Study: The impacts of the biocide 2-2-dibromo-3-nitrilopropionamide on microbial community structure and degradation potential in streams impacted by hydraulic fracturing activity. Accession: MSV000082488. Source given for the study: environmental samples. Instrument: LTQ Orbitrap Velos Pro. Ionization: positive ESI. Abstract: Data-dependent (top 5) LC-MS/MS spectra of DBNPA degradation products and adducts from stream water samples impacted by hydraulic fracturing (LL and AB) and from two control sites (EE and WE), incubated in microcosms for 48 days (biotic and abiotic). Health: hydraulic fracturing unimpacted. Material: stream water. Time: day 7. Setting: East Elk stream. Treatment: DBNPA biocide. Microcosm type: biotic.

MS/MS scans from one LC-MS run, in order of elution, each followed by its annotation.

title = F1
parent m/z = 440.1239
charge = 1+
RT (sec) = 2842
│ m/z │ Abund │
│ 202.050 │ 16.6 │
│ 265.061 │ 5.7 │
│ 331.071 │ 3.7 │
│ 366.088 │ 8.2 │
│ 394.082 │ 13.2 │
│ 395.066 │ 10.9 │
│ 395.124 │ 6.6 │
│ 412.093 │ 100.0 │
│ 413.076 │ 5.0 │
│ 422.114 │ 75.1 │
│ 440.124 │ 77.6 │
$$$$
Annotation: Ion C25H18N3O5+, likely [M+H]+ of C25H17N3O5; structure open. Confidence 0.92.
Peak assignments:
202.050 = C11H8NO3+
265.061 = C15H9N2O3+
366.088 = C22H12N3O3+ loss of C3H6O2
394.082 = C23H12N3O4+ loss of C2H6O
412.093 = C23H14N3O5+ loss of C2H4
422.114 = C25H16N3O4+ loss of H2O
440.124 = precursor

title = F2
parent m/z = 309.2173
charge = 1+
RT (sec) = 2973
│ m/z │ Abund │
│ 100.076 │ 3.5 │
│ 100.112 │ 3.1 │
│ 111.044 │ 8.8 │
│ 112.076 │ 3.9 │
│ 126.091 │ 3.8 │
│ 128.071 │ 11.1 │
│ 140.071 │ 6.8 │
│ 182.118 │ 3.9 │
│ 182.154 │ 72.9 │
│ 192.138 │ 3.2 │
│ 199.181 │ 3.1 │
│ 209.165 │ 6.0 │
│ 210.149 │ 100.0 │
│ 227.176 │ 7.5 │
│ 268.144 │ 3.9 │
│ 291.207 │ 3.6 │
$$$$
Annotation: Ion C17H29N2O3+, likely [M+H]+ of C17H28N2O3; structure open. Confidence 0.80.
Peak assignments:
111.044 = C6H7O2+
128.071 = C6H10NO2+
140.071 = C7H10NO2+
182.154 = C11H20NO+
209.165 = C12H21N2O+
210.149 = C12H20NO2+ loss of C5H9NO
227.176 = C12H23N2O2+ loss of C5H6O

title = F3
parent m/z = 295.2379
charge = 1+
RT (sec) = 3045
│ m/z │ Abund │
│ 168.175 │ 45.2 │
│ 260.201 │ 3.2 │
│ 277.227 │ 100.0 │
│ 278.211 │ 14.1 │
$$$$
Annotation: Composition C17H31N2O2+; not identified further. Confidence 0.98.
Peak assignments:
168.175 = C11H22N+
277.227 = C17H29N2O+ loss of H2O
278.211 = C17H28NO2+ loss of NH3
